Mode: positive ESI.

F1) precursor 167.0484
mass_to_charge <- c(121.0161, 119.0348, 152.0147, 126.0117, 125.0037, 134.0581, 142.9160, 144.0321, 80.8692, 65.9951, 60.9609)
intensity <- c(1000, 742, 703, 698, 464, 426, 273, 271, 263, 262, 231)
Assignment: No annotation. Retention 8.7 min.

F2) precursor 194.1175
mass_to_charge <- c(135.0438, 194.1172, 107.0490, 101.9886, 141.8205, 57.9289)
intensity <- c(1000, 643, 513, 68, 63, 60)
assignment <- c("C8H7O2+", "C11H16NO2+ precursor", "C7H7O+", NA, NA, NA)
Assignment: Composition C11H16NO2+; not identified further. Estimated probability 0.99. Retention 8.7 min.

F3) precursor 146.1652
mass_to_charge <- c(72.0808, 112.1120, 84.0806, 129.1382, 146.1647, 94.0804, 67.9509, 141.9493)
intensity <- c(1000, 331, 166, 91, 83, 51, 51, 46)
assignment <- c("C4H10N+ from *CCCCN", NA, NA, "C7H17N2+", "C7H20N3+ precursor", NA, NA, NA)
Assignment: [M+H]+ of C7H19N3: spermidine, NCCCCNCCCN. Estimated probability 0.95. Retention 8.7 min.
Possible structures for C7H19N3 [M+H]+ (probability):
- spermidine, NCCCCNCCCN, p=95%
- other, p=5%

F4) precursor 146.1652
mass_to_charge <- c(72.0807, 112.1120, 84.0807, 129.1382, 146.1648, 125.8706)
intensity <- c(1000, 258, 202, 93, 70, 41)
assignment <- c("C4H10N+ from *CCCCN", NA, NA, "C7H17N2+", "C7H20N3+ precursor", NA)
Assignment: [M+H]+ of C7H19N3: spermidine, NCCCCNCCCN. Class: Organonitrogen compounds. Estimated probability 0.96. Retention 8.8 min.
Possible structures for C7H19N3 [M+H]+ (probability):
- spermidine, NCCCCNCCCN, p=96%
- other, p=4%

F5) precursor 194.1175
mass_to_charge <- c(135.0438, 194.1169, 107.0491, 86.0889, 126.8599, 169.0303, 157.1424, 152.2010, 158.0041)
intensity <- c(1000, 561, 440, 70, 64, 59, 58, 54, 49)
assignment <- c("C8H7O2+", "C11H16NO2+ precursor", "C7H7O+", NA, NA, NA, NA, NA, NA)
Assignment: Composition C11H16NO2+; not identified further. Estimated probability 0.98. Retention 8.8 min.

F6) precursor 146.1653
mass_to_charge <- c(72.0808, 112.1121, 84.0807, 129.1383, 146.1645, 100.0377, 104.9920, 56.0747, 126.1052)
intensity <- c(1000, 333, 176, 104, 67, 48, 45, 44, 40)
assignment <- c("C4H10N+ from *CCCCN", NA, NA, "C7H17N2+", "C7H20N3+ precursor", NA, NA, NA, NA)
Assignment: [M+H]+ of C7H19N3: spermidine, NCCCCNCCCN. Estimated probability 0.96. Retention 8.9 min.
Possible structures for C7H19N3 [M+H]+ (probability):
- spermidine, NCCCCNCCCN, p=96%
- other, p=4%

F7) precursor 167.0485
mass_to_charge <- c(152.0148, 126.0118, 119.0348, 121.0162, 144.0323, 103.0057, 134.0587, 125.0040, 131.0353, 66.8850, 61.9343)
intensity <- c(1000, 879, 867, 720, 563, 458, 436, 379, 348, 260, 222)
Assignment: Unassigned. Retention 8.9 min.

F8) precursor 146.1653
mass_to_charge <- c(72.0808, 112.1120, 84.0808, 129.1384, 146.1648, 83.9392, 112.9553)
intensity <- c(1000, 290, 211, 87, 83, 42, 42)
assignment <- c("C4H10N+ from *CCCCN", NA, NA, "C7H17N2+", "C7H20N3+ precursor", NA, NA)
Assignment: [M+H]+ of C7H19N3: spermidine, NCCCCNCCCN. Estimated probability 0.95. Retention 8.9 min.
Possible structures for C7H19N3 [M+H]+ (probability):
- spermidine, NCCCCNCCCN, p=95%
- other, p=5%

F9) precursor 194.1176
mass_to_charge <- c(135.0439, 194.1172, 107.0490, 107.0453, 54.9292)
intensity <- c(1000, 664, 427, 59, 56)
assignment <- c("C8H7O2+", "C11H16NO2+ precursor", "C7H7O+", NA, NA)
Assignment: Composition C11H16NO2+; not identified further. Estimated probability 0.99. Retention 8.9 min.

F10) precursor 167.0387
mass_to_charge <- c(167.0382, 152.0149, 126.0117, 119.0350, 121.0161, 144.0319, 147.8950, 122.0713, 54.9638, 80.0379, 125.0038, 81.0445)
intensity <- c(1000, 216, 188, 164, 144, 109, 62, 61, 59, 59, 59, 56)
assignment <- c("C6H7N4S+ precursor", "C5H4N4S+•", "C4H4N3S+", "C5H3N4+", NA, NA, NA, NA, NA, NA, "C4H3N3S+•", "C4H5N2+")
Assignment: Composition C6H7N4S+; not identified further. Estimated probability 1.00. Retention 9.0 min.

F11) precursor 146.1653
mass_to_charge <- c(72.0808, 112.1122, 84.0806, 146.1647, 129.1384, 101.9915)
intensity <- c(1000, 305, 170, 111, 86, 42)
assignment <- c("C4H10N+ from *CCCCN", NA, NA, "C7H20N3+ precursor", "C7H17N2+", NA)
Assignment: [M+H]+ of C7H19N3: spermidine, NCCCCNCCCN. Estimated probability 0.96. Retention 9.0 min.
Possible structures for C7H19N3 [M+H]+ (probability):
- spermidine, NCCCCNCCCN, p=96%
- other, p=4%

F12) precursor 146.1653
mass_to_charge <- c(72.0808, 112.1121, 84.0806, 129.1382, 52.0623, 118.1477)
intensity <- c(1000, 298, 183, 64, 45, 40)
assignment <- c("C4H10N+ from *CCCCN", NA, NA, "C7H17N2+", NA, NA)
Assignment: [M+H]+ of C7H19N3: spermidine, NCCCCNCCCN. Class: Organonitrogen compounds. Estimated probability 0.95. Retention 9.1 min.
Possible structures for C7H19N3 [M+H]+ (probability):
- spermidine, NCCCCNCCCN, p=95%
- other, p=5%

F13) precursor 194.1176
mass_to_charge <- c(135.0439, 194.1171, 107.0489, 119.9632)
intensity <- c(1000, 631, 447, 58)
assignment <- c("C8H7O2+", "C11H16NO2+ precursor", "C7H7O+", NA)
Assignment: Composition C11H16NO2+; not identified further. Estimated probability 0.99. Retention 9.1 min.

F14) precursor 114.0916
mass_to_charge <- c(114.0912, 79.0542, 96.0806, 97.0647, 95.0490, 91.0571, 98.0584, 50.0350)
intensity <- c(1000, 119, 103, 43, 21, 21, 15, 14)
assignment <- c("C6H12NO+ precursor", "C6H7+", "C6H10N+", "C6H9O+", NA, NA, NA, NA)
Assignment: Composition C6H12NO+; not identified further. Estimated probability 1.00. Retention 9.1 min.

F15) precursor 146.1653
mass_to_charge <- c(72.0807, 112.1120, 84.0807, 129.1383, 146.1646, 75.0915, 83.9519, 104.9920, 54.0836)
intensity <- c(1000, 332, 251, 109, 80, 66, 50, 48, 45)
assignment <- c("C4H10N+ from *CCCCN", NA, NA, "C7H17N2+", "C7H20N3+ precursor", "C3H11N2+", NA, NA, NA)
Assignment: [M+H]+ of spermidine (C7H19N3); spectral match. NCCCCNCCCN. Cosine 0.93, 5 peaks. Retention 9.2 min.

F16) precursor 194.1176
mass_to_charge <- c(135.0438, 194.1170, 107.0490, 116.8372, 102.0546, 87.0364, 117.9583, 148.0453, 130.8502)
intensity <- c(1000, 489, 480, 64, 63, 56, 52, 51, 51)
assignment <- c("C8H7O2+", "C11H16NO2+ precursor", "C7H7O+", NA, "C4H8NO2+", NA, NA, NA, NA)
Assignment: Composition C11H16NO2+; not identified further. Estimated probability 0.99. Retention 9.2 min.

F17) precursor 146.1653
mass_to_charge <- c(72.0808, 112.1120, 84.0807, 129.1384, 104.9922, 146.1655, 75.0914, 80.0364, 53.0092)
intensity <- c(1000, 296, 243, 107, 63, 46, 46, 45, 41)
assignment <- c("C4H10N+ from *CCCCN", NA, NA, "C7H17N2+", NA, "C7H20N3+ precursor", "C3H11N2+", NA, NA)
Assignment: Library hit: spermidine; C7H19N3; [M+H]+; NCCCCNCCCN. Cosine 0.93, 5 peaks. Retention 9.3 min.

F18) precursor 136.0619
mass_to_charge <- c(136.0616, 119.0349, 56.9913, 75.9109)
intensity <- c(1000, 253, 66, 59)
assignment <- c("C5H6N5+ precursor", "C5H3N4+", NA, NA)
Assignment: Composition C5H6N5+; not identified further. Estimated probability 1.00. Retention 9.3 min.

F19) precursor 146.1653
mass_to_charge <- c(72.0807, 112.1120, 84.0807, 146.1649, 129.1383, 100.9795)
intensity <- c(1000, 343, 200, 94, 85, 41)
assignment <- c("C4H10N+ from *CCCCN", NA, NA, "C7H20N3+ precursor", "C7H17N2+", NA)
Assignment: [M+H]+ of C7H19N3: spermidine, NCCCCNCCCN. Estimated probability 0.96. Retention 9.4 min.
Possible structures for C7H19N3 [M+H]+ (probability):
- spermidine, NCCCCNCCCN, p=96%
- other, p=4%

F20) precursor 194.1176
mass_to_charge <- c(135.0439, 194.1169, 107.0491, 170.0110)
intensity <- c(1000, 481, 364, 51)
assignment <- c("C8H7O2+", "C11H16NO2+ precursor", "C7H7O+", NA)
Assignment: Composition C11H16NO2+; not identified further. Estimated probability 0.99. Retention 9.4 min.

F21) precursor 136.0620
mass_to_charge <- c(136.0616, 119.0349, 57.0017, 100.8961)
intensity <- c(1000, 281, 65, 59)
assignment <- c("C5H6N5+ precursor", "C5H3N4+", NA, NA)
Assignment: Composition C5H6N5+; not identified further. Estimated probability 1.00. Retention 9.4 min.

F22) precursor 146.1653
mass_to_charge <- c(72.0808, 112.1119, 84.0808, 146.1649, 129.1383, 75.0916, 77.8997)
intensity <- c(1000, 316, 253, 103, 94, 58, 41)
assignment <- c("C4H10N+ from *CCCCN", NA, NA, "C7H20N3+ precursor", "C7H17N2+", "C3H11N2+", NA)
Assignment: Neutral formula C7H19N3 ([M+H]+); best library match spermidine, SMILES NCCCCNCCCN. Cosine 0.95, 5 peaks. Retention 9.5 min.

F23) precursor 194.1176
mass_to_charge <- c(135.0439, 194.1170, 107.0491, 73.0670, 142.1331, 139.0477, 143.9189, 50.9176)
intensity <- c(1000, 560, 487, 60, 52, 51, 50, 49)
assignment <- c("C8H7O2+", "C11H16NO2+ precursor", "C7H7O+", NA, NA, NA, NA, NA)
Assignment: Composition C11H16NO2+; not identified further. Estimated probability 0.99. Retention 9.5 min.

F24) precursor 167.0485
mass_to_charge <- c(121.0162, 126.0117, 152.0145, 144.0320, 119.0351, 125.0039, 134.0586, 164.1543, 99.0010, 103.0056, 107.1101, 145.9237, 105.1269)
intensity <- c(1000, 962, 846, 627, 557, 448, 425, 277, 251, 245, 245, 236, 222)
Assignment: Not annotated. Retention 9.5 min.

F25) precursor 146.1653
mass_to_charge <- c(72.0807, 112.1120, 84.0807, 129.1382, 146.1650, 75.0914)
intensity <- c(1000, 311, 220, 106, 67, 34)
assignment <- c("C4H10N+ from *CCCCN", NA, NA, "C7H17N2+", "C7H20N3+ precursor", "C3H11N2+")
Assignment: [M+H]+ of spermidine (C7H19N3); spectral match. NCCCCNCCCN. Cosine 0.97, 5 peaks. Retention 9.5 min.

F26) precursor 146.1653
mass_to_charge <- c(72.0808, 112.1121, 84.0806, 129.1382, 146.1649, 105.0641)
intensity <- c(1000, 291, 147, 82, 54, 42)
assignment <- c("C4H10N+ from *CCCCN", NA, NA, "C7H17N2+", "C7H20N3+ precursor", NA)
Assignment: [M+H]+ of C7H19N3: spermidine, NCCCCNCCCN. Class: Organonitrogen compounds. Estimated probability 0.96. Retention 9.6 min.
Possible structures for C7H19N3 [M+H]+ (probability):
- spermidine, NCCCCNCCCN, p=96%
- other, p=4%

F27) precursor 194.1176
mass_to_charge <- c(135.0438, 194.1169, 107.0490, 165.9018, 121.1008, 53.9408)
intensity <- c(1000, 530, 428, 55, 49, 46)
assignment <- c("C8H7O2+", "C11H16NO2+ precursor", "C7H7O+", NA, "C9H13+", NA)
Assignment: Composition C11H16NO2+; not identified further. Estimated probability 0.99. Retention 9.6 min.

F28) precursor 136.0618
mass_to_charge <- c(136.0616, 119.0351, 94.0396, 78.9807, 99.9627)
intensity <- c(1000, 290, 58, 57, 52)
assignment <- c("C5H6N5+ precursor", "C5H3N4+", "C4H4N3+", NA, NA)
Assignment: Composition C5H6N5+; not identified further. Class: Imidazopyrimidines. Estimated probability 1.00. Retention 9.7 min.

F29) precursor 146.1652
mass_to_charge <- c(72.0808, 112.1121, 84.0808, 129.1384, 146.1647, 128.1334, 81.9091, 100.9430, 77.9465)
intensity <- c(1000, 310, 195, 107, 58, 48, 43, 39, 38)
assignment <- c("C4H10N+ from *CCCCN", NA, NA, "C7H17N2+", "C7H20N3+ precursor", NA, NA, NA, NA)
Assignment: [M+H]+ of C7H19N3: spermidine, NCCCCNCCCN. Estimated probability 0.95. Retention 9.7 min.
Possible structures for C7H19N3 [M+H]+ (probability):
- spermidine, NCCCCNCCCN, p=95%
- other, p=5%

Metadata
MS platform: Thermo Fusion
Method: positive ion mode
Run type: standard
Material: metabolite standards
Project: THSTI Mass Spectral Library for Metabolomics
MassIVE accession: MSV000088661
